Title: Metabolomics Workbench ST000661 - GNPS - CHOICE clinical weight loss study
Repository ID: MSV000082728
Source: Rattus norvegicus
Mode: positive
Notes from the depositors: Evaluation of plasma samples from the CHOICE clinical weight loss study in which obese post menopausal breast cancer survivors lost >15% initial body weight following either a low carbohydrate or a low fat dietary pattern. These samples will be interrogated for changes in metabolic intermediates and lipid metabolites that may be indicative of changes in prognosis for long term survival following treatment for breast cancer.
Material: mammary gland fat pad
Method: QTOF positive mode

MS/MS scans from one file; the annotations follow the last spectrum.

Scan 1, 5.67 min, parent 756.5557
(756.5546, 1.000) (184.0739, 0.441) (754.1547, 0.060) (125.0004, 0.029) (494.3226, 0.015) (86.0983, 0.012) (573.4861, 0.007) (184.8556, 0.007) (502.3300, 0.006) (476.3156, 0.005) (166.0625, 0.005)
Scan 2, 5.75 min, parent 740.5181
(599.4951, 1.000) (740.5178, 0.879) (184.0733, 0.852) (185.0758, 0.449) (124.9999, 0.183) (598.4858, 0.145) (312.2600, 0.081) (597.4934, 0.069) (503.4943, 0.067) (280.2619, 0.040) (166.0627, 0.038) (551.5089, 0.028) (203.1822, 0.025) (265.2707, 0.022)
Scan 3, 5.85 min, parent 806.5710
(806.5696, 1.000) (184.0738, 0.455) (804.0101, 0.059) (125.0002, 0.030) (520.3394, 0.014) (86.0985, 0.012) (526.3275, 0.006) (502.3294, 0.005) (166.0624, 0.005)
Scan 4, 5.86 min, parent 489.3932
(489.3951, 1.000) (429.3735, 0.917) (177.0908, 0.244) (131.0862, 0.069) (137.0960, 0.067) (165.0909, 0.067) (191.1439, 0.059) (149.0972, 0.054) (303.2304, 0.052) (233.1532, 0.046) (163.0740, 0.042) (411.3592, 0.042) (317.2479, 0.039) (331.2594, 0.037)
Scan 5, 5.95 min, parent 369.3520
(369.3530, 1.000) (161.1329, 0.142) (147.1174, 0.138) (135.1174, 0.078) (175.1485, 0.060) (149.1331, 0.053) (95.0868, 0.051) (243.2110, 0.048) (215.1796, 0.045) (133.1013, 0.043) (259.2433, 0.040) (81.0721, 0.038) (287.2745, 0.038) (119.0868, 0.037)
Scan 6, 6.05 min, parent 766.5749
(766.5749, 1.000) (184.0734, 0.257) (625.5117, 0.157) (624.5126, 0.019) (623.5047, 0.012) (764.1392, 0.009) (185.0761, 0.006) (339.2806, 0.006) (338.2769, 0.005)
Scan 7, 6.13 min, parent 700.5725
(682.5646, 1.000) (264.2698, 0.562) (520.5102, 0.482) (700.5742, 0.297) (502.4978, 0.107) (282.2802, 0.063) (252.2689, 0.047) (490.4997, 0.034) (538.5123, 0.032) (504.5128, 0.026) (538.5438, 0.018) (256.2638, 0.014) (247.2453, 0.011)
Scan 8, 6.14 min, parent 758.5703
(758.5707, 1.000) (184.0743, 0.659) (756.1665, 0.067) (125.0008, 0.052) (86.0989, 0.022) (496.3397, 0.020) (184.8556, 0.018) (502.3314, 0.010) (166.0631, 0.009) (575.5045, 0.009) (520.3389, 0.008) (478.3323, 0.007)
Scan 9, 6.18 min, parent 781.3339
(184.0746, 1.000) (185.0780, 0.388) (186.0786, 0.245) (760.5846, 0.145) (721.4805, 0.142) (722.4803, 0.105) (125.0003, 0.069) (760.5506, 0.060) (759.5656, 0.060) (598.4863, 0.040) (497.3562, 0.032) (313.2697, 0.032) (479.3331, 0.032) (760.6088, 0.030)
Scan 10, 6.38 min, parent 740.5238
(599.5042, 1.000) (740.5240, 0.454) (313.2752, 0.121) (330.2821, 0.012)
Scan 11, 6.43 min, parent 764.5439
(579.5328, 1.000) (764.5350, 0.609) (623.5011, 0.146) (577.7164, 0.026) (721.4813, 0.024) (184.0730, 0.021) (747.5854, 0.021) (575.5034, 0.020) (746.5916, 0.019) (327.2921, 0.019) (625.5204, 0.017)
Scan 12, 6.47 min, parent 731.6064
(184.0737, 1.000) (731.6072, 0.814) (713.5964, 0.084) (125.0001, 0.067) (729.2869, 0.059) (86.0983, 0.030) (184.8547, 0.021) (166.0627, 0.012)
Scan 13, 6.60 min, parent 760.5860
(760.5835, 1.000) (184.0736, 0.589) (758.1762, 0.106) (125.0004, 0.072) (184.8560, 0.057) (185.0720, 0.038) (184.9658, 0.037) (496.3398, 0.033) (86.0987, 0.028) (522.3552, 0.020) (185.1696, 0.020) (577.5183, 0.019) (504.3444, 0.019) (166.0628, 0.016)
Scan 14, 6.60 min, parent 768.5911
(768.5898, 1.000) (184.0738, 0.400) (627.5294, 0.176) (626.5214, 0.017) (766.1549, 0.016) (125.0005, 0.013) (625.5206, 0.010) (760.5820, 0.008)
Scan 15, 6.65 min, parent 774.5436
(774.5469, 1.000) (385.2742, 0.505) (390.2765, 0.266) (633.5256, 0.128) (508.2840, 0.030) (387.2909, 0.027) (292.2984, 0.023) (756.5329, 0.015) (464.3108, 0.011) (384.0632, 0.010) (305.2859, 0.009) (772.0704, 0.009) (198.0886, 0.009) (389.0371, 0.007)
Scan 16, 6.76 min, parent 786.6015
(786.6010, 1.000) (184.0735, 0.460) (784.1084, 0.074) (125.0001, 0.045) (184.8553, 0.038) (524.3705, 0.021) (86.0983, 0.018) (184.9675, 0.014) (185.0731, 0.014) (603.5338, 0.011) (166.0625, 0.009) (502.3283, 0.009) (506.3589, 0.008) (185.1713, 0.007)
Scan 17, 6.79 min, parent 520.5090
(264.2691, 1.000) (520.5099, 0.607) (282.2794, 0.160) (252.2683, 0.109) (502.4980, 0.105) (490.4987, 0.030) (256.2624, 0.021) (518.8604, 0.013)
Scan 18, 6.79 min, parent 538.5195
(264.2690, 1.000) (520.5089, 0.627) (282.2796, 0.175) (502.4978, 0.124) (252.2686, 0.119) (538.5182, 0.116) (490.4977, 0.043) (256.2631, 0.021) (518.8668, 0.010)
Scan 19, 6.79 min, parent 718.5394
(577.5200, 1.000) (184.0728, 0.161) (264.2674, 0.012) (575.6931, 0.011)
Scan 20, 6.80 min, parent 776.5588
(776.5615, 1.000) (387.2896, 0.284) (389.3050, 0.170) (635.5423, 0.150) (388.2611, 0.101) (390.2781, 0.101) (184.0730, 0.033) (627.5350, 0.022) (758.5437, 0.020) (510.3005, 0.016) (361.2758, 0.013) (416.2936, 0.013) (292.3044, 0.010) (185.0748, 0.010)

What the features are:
1 (756.5557): [M+H]+ of PC 34:3, C42H78NO8P (rule-based lipid annotation).
Peak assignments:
  125.0004 C2H6O4P+
  184.0739 C5H15NO4P+
  756.5546 precursor
2 (740.5181): Composition C41H75NO8P+; not identified further.
Peak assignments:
  124.9999 C2H6O4P+
  184.0733 C5H15NO4P+
  598.4858 C38H64NO4+
  740.5178 precursor
3 (806.5710): Fragments are those of a phosphatidylcholine. Mass fits PC 38:6, C46H80NO8P, as [M+H]+. Sum composition; the individual chains are not resolved.
Peak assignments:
  125.0002 C2H6O4P+
  184.0738 C5H15NO4P+
  806.5696 precursor
4 (489.3932): Composition C31H53O4+; not identified further. Estimated probability 0.98.
Peak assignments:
  131.0862 C10H11+
  137.0960 C9H13O+
  149.0972 C10H13O+
  165.0909 C10H13O2+
  177.0908 C11H13O2+
  191.1439 C13H19O+
  233.1532 C15H21O2+
  303.2304 C20H31O2+
  317.2479 C21H33O2+
  429.3735 C29H49O2+ loss of C2H4O2
  489.3951 precursor
5 (369.3520): Composition C27H45+; not identified further. Likely class: Steroids and steroid derivatives. Estimated probability 1.00.
Peak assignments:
  95.0868 C7H11+
  119.0868 C9H11+
  133.1013 C10H13+
  135.1174 C10H15+
  147.1174 C11H15+
  149.1331 C11H17+
  161.1329 C12H17+
  175.1485 C13H19+
  215.1796 C16H23+
  243.2110 C18H27+
  259.2433 C19H31+
  287.2745 C21H35+ loss of C6H10
  369.3530 precursor
6 (766.5749): [M+H]+ of PC O-36:5, C44H80NO7P (rule-based lipid annotation).
Peak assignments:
  184.0734 C5H15NO4P+
  624.5126 C37H71NO4P+
  766.5749 precursor
7 (700.5725): Level 3: HexCer 18:1;O2/16:0 | C40H77NO8 | [M+H]+. Double-bond positions are not determined.
Peak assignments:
  252.2689 C17H34N+
  264.2698 C18H34N+
  282.2802 C18H36NO+
  502.4978 C34H64NO+
  520.5102 C34H66NO2+
  682.5646 C40H76NO7+ loss of H2O
  700.5742 precursor
8 (758.5703): PC 34:2, C42H80NO8P, [M+H]+; phosphatidylcholine by its class-specific fragments. Sum composition; the individual chains are not resolved.
Peak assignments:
  125.0008 C2H6O4P+
  184.0743 C5H15NO4P+
  758.5707 precursor
9 (781.3339): No confident match or formula.
10 (740.5238): Composition C41H75NO8P+; not identified further. Likely class: Glycerophospholipids.
Peak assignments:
  313.2752 C19H37O3+
  599.5042 C39H67O4+
  740.5240 precursor
11 (764.5439): phosphatidylserine; PS 34:0; C40H78NO10P; [M+H]+.
Peak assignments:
  579.5328 C37H71O4+
  623.5011 C34H72O7P+
12 (731.6064): Level 3: SM 36:1;O2 | C41H83N2O6P | [M+H]+. Sum composition; the individual chains are not resolved.
Peak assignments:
  125.0001 C2H6O4P+
  184.0737 C5H15NO4P+
  713.5964 C41H82N2O5P+ loss of H2O
  731.6072 precursor
13 (760.5860): PC 34:1, C42H82NO8P, [M+H]+; phosphatidylcholine by its class-specific fragments.
Peak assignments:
  125.0004 C2H6O4P+
  184.0736 C5H15NO4P+
  496.3398 C24H51NO7P+
  760.5835 precursor
14 (768.5911): [M+H]+ of PC O-36:4, C44H82NO7P (rule-based lipid annotation).
Peak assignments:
  184.0738 C5H15NO4P+
  768.5898 precursor
15 (774.5436): Ion C45H77NO7P+, likely [M+H]+ of C45H76NO7P; structure open. Likely class: Glycerophospholipids. Estimated probability 1.00.
Peak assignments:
  292.2984 C20H38N+
  387.2909 C25H39O3+
  390.2765 C20H41NO4P+
  508.2840 C27H43NO6P+
  633.5256 C43H69O3+
  774.5469 precursor
16 (786.6015): Level 3: PC 36:2 | C44H84NO8P | [M+H]+.
Peak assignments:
  125.0001 C2H6O4P+
  184.0735 C5H15NO4P+
  524.3705 C26H55NO7P+
  786.6010 precursor
17 (520.5090): Composition C34H66NO2+; not identified further. Estimated probability 1.00.
Peak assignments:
  252.2683 C17H34N+
  264.2691 C18H34N+
  282.2794 C18H36NO+
  502.4980 C34H64NO+ loss of H2O
  520.5099 precursor
18 (538.5195): Lipid: Cer 18:1;O2/16:0 (C34H67NO3, [M+H]+).
Peak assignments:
  252.2686 C17H34N+
  264.2690 C18H34N+
  282.2796 C18H36NO+
  490.4977 C33H64NO+ loss of CH4O2
  502.4978 C34H64NO+ loss of 2 H2O
  520.5089 C34H66NO2+ loss of H2O
  538.5182 precursor
19 (718.5394): Composition C39H77NO8P+; not identified further. Likely class: Glycerophospholipids.
Peak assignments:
  184.0728 C5H15NO4P+
  577.5200 C37H69O4+
20 (776.5588): Composition C45H79NO7P+; not identified further.
Peak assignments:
  184.0730 C5H15NO4P+
  361.2758 C23H37O3+
  387.2896 C25H39O3+
  389.3050 C25H41O3+
  510.3005 C27H45NO6P+
  627.5350 C41H71O4+
  635.5423 C43H71O3+
  758.5437 C45H77NO6P+ loss of H2O
  776.5615 precursor
